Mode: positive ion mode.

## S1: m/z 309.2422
55.054 (6, C4H7+), 67.018 (3), 69.070 (5, C5H9+), 83.086 (1), 85.028 (11, C4H5O2+), 97.065 (2), 125.060 (100, C7H9O2+), 126.063 (7), 291.231 (2), 309.242 (64, C19H33O3+ (precursor))
Annotation: Ion formula probably C19H33O3+. (p = 0.80). RT = 9.8 min

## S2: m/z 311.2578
55.054 (10, C4H7+), 67.054 (8, C5H7+), 69.033 (13, C4H5O+), 69.070 (14, C5H9+), 81.070 (12, C6H9+), 83.086 (8, C6H11+), 85.028 (100, C4H5O2+), 95.086 (12, C7H11+), 111.045 (11, C6H7O2+), 293.248 (16, C19H33O2+ loss of H2O)
Annotation: Ion formula C19H35O3+; adduct and structure open. (p = 1.00). RT = 10.1 min

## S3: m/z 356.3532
55.054 (15, C4H7+), 57.070 (14, C4H9+), 83.085 (20, C6H11+), 95.086 (20, C7H11+), 97.102 (27, C7H13+), 99.044 (60, C5H7O2+), 109.101 (15, C8H13+), 321.315 (27, C22H41O+ loss of H2O + NH3), 338.340 (100, C22H44NO+ loss of H2O), 339.343 (20)
Annotation: Ion formula probably C22H46NO2+. (p = 0.85). RT = 10.5 min

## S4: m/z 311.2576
55.054 (11, C4H7+), 67.054 (9, C5H7+), 69.033 (14, C4H5O+), 69.070 (14, C5H9+), 81.070 (13, C6H9+), 83.085 (8, C6H11+), 85.028 (100, C4H5O2+), 95.086 (12, C7H11+), 111.045 (11, C6H7O2+), 293.248 (18, C19H33O2+ loss of H2O)
Annotation: Ion formula C19H35O3+; adduct and structure open. (p = 1.00). RT = 10.1 min

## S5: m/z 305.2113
57.070 (7, C4H9+), 133.065 (6, C9H9O+), 147.044 (10, C9H7O2+), 161.060 (42, C10H9O2+), 174.067 (35, C11H10O2+•), 175.073 (7), 263.200 (19, C17H27O2+ loss of C2H2O), 287.201 (96, C19H27O2+ loss of H2O), 288.205 (17), 305.211 (100, C19H29O3+ (precursor))
Annotation: Ion formula C19H29O3+; adduct and structure open. (p = 1.00). RT = 10.2 min

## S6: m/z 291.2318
57.070 (43, C4H9+), 81.069 (54, C6H9+), 95.049 (45, C6H7O+), 95.085 (59, C7H11+), 105.069 (70, C8H9+), 107.050 (57, C7H7O+), 131.085 (47, C10H11+), 147.080 (100, C10H11O+), 151.075 (77, C9H11O2+), 161.097 (42)
Annotation: Ion formula C19H31O2+; adduct and structure open. (p = 1.00). RT = 10.5 min

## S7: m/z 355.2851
81.070 (45, C6H9+), 85.028 (57, C4H5O2+), 93.070 (28, C7H9+), 95.049 (38, C6H7O+), 95.086 (100, C7H11+), 97.101 (34, C7H13+), 109.101 (45, C8H13+), 121.101 (32, C9H13+), 135.116 (32, C10H15+), 265.253 (50, C18H33O+ loss of C3H6O3)
Annotation: Ion formula probably C21H39O4+. (p = 0.85). RT = 9.9 min

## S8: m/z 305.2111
57.070 (6, C4H9+), 147.044 (10, C9H7O2+), 147.081 (6, C10H11O+), 161.060 (46, C10H9O2+), 174.068 (34, C11H10O2+•), 175.074 (6), 263.201 (19, C17H27O2+ loss of C2H2O), 287.200 (93, C19H27O2+ loss of H2O), 288.204 (18), 305.212 (100, C19H29O3+ (precursor))
Annotation: Ion formula C19H29O3+; adduct and structure open. (p = 1.00). RT = 10.1 min

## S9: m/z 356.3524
55.054 (15, C4H7+), 57.070 (17, C4H9+), 83.085 (21, C6H11+), 95.085 (17, C7H11+), 97.101 (32, C7H13+), 99.044 (58, C5H7O2+), 111.117 (15, C8H15+), 321.314 (31, C22H41O+ loss of H2O + NH3), 338.341 (100, C22H44NO+ loss of H2O), 339.345 (19)
Annotation: Ion formula C22H46NO2+; adduct and structure open. (p = 1.00). RT = 10.5 min

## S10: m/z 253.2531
55.054 (26, C4H7+), 57.070 (18, C4H9+), 67.054 (16, C5H7+), 69.070 (15, C5H9+), 81.070 (40, C6H9+), 83.085 (45, C6H11+), 95.085 (100, C7H11+), 97.101 (26, C7H13+), 109.101 (58, C8H13+), 123.119 (18)
Annotation: Ion formula C17H33O+; adduct and structure open. (p = 1.00). RT = 10.2 min

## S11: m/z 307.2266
57.070 (13, C4H9+), 95.085 (13, C7H11+), 111.044 (100, C6H7O2+), 123.043 (8), 125.060 (10, C7H9O2+), 149.059 (42, C9H9O2+), 163.075 (28, C10H11O2+), 165.054 (10, C9H9O3+), 251.239 (8), 307.227 (96, C19H31O3+ (precursor))
Annotation: Ion formula C19H31O3+; adduct and structure open. (p = 0.99). RT = 10.4 min

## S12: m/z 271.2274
55.054 (24, C4H7+), 67.054 (27, C5H7+), 69.070 (21, C5H9+), 81.070 (52, C6H9+), 83.086 (18, C6H11+), 95.086 (100, C7H11+), 97.101 (17, C7H13+), 109.102 (41, C8H13+), 123.117 (19, C9H15+), 193.196 (19, C14H25+ loss of C2H6O3)
Annotation: Ion C16H31O3+, likely [M+H]+ of C16H30O3; structure open. (p = 0.80). RT = 9.8 min

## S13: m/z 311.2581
55.054 (16, C4H7+), 67.054 (11, C5H7+), 69.033 (16, C4H5O+), 69.070 (16, C5H9+), 81.070 (13, C6H9+), 85.028 (100, C4H5O2+), 95.086 (12, C7H11+), 111.044 (13, C6H7O2+), 251.236 (10, C17H31O+ loss of C2H4O2), 293.247 (26, C19H33O2+ loss of H2O)
Annotation: Ion formula C19H35O3+; adduct and structure open. (p = 1.00). RT = 10.1 min

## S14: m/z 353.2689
57.070 (14, C4H9+), 85.029 (8, C4H5O2+), 95.049 (15, C6H7O+), 95.086 (15, C7H11+), 109.101 (10, C8H13+), 137.060 (41, C8H9O2+), 153.091 (7, C9H13O2+), 183.174 (23, C12H23O+), 235.206 (100, C16H27O+), 236.208 (17)
Annotation: Best formula C21H36O4 as [M+H]+; not identified further. RT = 10.0 min

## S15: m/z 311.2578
55.054 (18, C4H7+), 81.070 (17, C6H9+), 83.085 (19, C6H11+), 85.028 (100, C4H5O2+), 95.087 (20), 109.102 (20, C8H13+), 111.044 (98, C6H7O2+), 125.060 (23, C7H9O2+), 235.205 (15, C16H27O+ loss of C3H8O2), 293.247 (32, C19H33O2+ loss of H2O)
Annotation: Ion formula C19H35O3+; adduct and structure open. (p = 1.00). RT = 10.4 min

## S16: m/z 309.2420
57.070 (6, C4H9+), 81.070 (4), 85.028 (15, C4H5O2+), 95.085 (6, C7H11+), 109.101 (5, C8H13+), 125.060 (100, C7H9O2+), 126.064 (7), 265.216 (8, C17H29O2+ loss of C2H4O), 307.225 (12), 309.242 (41, C19H33O3+ (precursor))
Annotation: Ion formula probably C19H33O3+. (p = 0.80). RT = 10.1 min

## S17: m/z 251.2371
67.054 (28, C5H7+), 71.049 (72, C4H7O+), 81.070 (100, C6H9+), 93.070 (31, C7H9+), 95.086 (80, C7H11+), 97.065 (99, C6H9O+), 97.101 (29, C7H13+), 109.103 (37), 121.104 (32), 251.236 (44)
Annotation: Ion formula C17H31O+; adduct and structure open. (p = 1.00). RT = 10.1 min.
Chance of each structure for C17H30O [M+H]+: heptadeca-3,5-dien-2-one, CCCCCCCCCCCC=CC=CC(C)=O 8% | heptadeca-1,3,5-trien-1-ol, CCCCCCCCCCCC=CC=CC=CO 7% | heptadec-4-en-1-yn-3-ol, C#CC(O)C=CCCCCCCCCCCCC 4% | other 81%

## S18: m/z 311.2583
81.070 (19, C6H9+), 83.086 (12, C6H11+), 85.028 (100, C4H5O2+), 95.086 (22, C7H11+), 97.065 (12, C6H9O+), 109.101 (13, C8H13+), 111.045 (26, C6H7O2+), 125.059 (13, C7H9O2+), 127.076 (16, C7H11O2+), 293.247 (40, C19H33O2+ loss of H2O)
Annotation: Ion formula C19H35O3+; adduct and structure open. (p = 1.00). RT = 10.3 min

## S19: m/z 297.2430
81.069 (18, C6H9+), 85.028 (100, C4H5O2+), 86.033 (11), 95.086 (17, C7H11+), 109.102 (14, C8H13+), 111.045 (14, C6H7O2+), 127.078 (12), 237.221 (14, C16H29O+ loss of C2H4O2), 279.232 (22, C18H31O2+ loss of H2O), 279.245 (14)
Annotation: Ion formula probably C18H33O3+. (p = 0.59). RT = 9.9 min

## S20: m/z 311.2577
57.070 (10, C4H9+), 81.070 (15, C6H9+), 85.028 (58, C4H5O2+), 95.086 (20, C7H11+), 97.065 (11, C6H9O+), 111.044 (100, C6H7O2+), 112.047 (11), 125.061 (14), 251.238 (14, C17H31O+ loss of C2H4O2), 293.246 (16, C19H33O2+ loss of H2O)
Annotation: Ion formula C19H35O3+; adduct and structure open. (p = 1.00). RT = 10.4 min

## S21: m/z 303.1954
95.087 (12), 162.066 (7), 163.037 (9), 189.054 (53, C11H9O3+), 190.062 (36, C11H10O3+•), 191.066 (11), 203.070 (11, C12H11O3+), 287.201 (8), 287.226 (8), 303.196 (100, C19H27O3+ (precursor))
Annotation: Ion formula C19H27O3+; adduct and structure open. (p = 0.94). RT = 10.0 min.
Chance of each structure for C19H26O3 [M+H]+: 3-butyl-7-hydroxy-4-methyl-6-pentylchromen-2-one, CCCCCc1cc2c(C)c(CCCC)c(=O)oc2cc1O 13% | 7-butoxy-4-methyl-3-pentylchromen-2-one, CCCCCc1c(C)c2ccc(OCCCC)cc2oc1=O 3% | other 84%

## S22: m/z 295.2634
57.070 (53, C4H9+), 81.070 (47, C6H9+), 83.085 (58, C6H11+), 85.028 (89, C4H5O2+), 95.085 (100, C7H11+), 97.101 (83, C7H13+), 109.102 (69, C8H13+), 111.080 (78, C7H11O+), 183.174 (93, C12H23O+), 251.237 (61, C17H31O+ loss of C2H4O)
Annotation: Ion formula C19H35O2+; adduct and structure open. (p = 0.99). RT = 9.9 min

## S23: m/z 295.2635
57.070 (37, C4H9+), 81.070 (37, C6H9+), 93.070 (40, C7H9+), 95.085 (100, C7H11+), 97.064 (43, C6H9O+), 97.102 (36, C7H13+), 109.101 (52, C8H13+), 111.081 (61, C7H11O+), 183.174 (59, C12H23O+), 251.238 (38, C17H31O+ loss of C2H4O)
Annotation: Ion formula C19H35O2+; adduct and structure open. (p = 0.99). RT = 9.9 min

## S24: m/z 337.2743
55.054 (2), 83.085 (1), 85.028 (6, C4H5O2+), 95.086 (1), 97.066 (1), 125.060 (100, C7H9O2+), 126.063 (6), 137.059 (1), 321.279 (2), 337.274 (48, C21H37O3+ (precursor))
Annotation: Ion formula probably C21H37O3+. This ion alone may not settle the call. (p = 0.59). RT = 10.4 min

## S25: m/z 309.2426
55.054 (5, C4H7+), 67.018 (3), 69.070 (5, C5H9+), 83.085 (2), 85.028 (11, C4H5O2+), 97.065 (2), 125.060 (100, C7H9O2+), 126.063 (7), 291.231 (2), 309.242 (58, C19H33O3+ (precursor))
Annotation: Ion formula probably C19H33O3+. (p = 0.80). RT = 9.8 min

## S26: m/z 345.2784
79.054 (21, C6H7+), 81.070 (42, C6H9+), 85.028 (100, C4H5O2+), 91.054 (21, C7H7+), 93.070 (34, C7H9+), 95.085 (77, C7H11+), 107.086 (27, C8H11+), 109.101 (28, C8H13+), 121.101 (24, C9H13+), 345.280 (45, C23H37O2+ (precursor))
Annotation: Ion formula probably C23H37O2+. (p = 0.72). RT = 10.3 min

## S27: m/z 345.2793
67.054 (21, C5H7+), 79.054 (22, C6H7+), 81.070 (41, C6H9+), 85.028 (100, C4H5O2+), 93.070 (31, C7H9+), 95.086 (65, C7H11+), 107.086 (22, C8H11+), 109.102 (33, C8H13+), 121.101 (20, C9H13+), 345.279 (51, C23H37O2+ (precursor))
Annotation: Ion formula probably C23H37O2+. (p = 0.72). RT = 10.3 min

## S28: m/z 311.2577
55.054 (11, C4H7+), 81.070 (10, C6H9+), 85.028 (100, C4H5O2+), 95.086 (18, C7H11+), 109.102 (13, C8H13+), 111.044 (21, C6H7O2+), 125.059 (23, C7H9O2+), 127.075 (27, C7H11O2+), 251.237 (14, C17H31O+ loss of C2H4O2), 293.246 (34, C19H33O2+ loss of H2O)
Annotation: Ion formula C19H35O3+; adduct and structure open. (p = 1.00). RT = 10.1 min

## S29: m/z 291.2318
57.070 (57, C4H9+), 91.055 (63, C7H7+), 93.070 (56, C7H9+), 95.086 (86, C7H11+), 105.070 (80, C8H9+), 107.050 (69, C7H7O+), 131.085 (72, C10H11+), 133.064 (67, C9H9O+), 147.081 (100, C10H11O+), 151.075 (85, C9H11O2+)
Annotation: Ion formula C19H31O2+; adduct and structure open. (p = 1.00). RT = 10.4 min

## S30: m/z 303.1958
121.064 (1), 151.039 (8, C8H7O3+), 162.067 (1), 177.055 (2, C10H9O3+), 189.056 (1), 190.062 (31, C11H10O3+•), 191.069 (9), 203.071 (9, C12H11O3+), 204.077 (2), 303.196 (100, C19H27O3+ (precursor))
Annotation: Ion C19H27O3+, likely [M+H]+ of C19H26O3; structure open. Class: Benzopyrans. (p = 0.98). RT = 10.0 min

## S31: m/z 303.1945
151.039 (8, C8H7O3+), 162.066 (1), 177.054 (3, C10H9O3+), 189.055 (3, C11H9O3+), 190.062 (29, C11H10O3+•), 191.070 (7, C11H11O3+), 203.070 (9, C12H11O3+), 204.077 (2), 217.086 (1, C13H13O3+ loss of C6H14), 303.195 (100, C19H27O3+ (precursor))
Annotation: Ion C19H27O3+, likely [M+H]+ of C19H26O3; structure open. (p = 0.98). RT = 10.0 min

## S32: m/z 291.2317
57.070 (57, C4H9+), 79.054 (61, C6H7+), 81.069 (56, C6H9+), 91.054 (61, C7H7+), 95.085 (67, C7H11+), 105.070 (77, C8H9+), 107.049 (65, C7H7O+), 133.065 (56, C9H9O+), 147.080 (100, C10H11O+), 151.075 (78, C9H11O2+)
Annotation: Ion formula C19H31O2+; adduct and structure open. (p = 1.00). RT = 10.4 min

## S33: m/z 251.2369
79.054 (27, C6H7+), 81.070 (59, C6H9+), 91.055 (14), 93.070 (20, C7H9+), 95.085 (59, C7H11+), 97.065 (100, C6H9O+), 109.101 (31, C8H13+), 123.118 (18, C9H15+), 135.116 (15, C10H15+), 251.236 (68, C17H31O+ (precursor))
Annotation: Ion formula C17H31O+; adduct and structure open. (p = 0.99). RT = 10.1 min

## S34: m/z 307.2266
57.070 (16), 81.070 (9), 95.086 (11), 121.065 (18, C8H9O+), 135.080 (12, C9H11O+), 137.060 (100, C8H9O2+), 149.060 (13, C9H9O2+), 153.054 (34, C8H9O3+), 163.075 (49, C10H11O2+), 307.226 (93, C19H31O3+ (precursor))
Annotation: Level 3: related to the [M+H]+ ion of a known compound, CCCCCCCCCCCC(=O)c1c(O)cccc1O, with +CH2 (+14.0157 Da). 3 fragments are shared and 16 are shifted. So [M+H]+ of C19H30O3. The formula is firmer than the structure. RT = 10.5 min

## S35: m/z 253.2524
55.054 (34, C4H7+), 57.070 (32, C4H9+), 69.070 (19, C5H9+), 81.070 (47, C6H9+), 83.086 (48, C6H11+), 95.086 (100, C7H11+), 97.101 (44, C7H13+), 109.102 (79, C8H13+), 111.118 (20), 123.117 (22, C9H15+)
Annotation: Ion formula C17H33O+; adduct and structure open. (p = 1.00). RT = 10.3 min

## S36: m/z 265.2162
57.070 (1), 85.028 (5, C4H5O2+), 111.044 (2, C6H7O2+), 124.052 (27, C7H8O2+•), 125.059 (5, C7H9O2+), 137.060 (15, C8H9O2+), 138.065 (2), 151.075 (1), 265.216 (100, C17H29O2+ (precursor))
Annotation: Ion C17H29O2+, likely [M+H]+ of C17H28O2; structure open. (p = 0.91). RT = 10.4 min.
Chance of each structure for C17H28O2 [M+H]+: CCCCCCCCCCCc1cc(=O)cc(C)o1 (in silico) 17% | other 83%

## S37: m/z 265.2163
57.070 (1), 85.028 (9, C4H5O2+), 111.045 (2, C6H7O2+), 124.052 (29, C7H8O2+•), 125.059 (6, C7H9O2+), 137.059 (17, C8H9O2+), 138.065 (2), 151.075 (1), 265.216 (100, C17H29O2+ (precursor))
Annotation: Ion C17H29O2+, likely [M+H]+ of C17H28O2; structure open. (p = 0.91). RT = 10.4 min.
Chance of each structure for C17H28O2 [M+H]+: CCCCCCCCCCCc1cc(=O)cc(C)o1 (in silico) 17% | other 83%

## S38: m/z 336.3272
81.070 (68, C6H9+), 83.085 (49, C6H11+), 85.028 (49), 93.069 (34, C7H9+), 95.085 (100, C7H11+), 97.102 (46, C7H13+), 109.100 (86, C8H13+), 121.100 (40), 123.116 (37, C9H15+), 319.299 (46, C22H39O+ loss of NH3)
Annotation: Ion C22H42NO+, likely [M+H]+ of C22H41NO; structure open. (p = 0.90). RT = 10.3 min

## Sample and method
Source: Dictyotales
Acquired on: UHPLC-ESI-MS qTof
Preparation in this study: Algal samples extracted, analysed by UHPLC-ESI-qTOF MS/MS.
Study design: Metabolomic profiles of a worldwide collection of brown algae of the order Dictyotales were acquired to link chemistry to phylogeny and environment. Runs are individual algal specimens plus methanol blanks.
Project: Dictyotales metabolomes and phylogeny project
Accession: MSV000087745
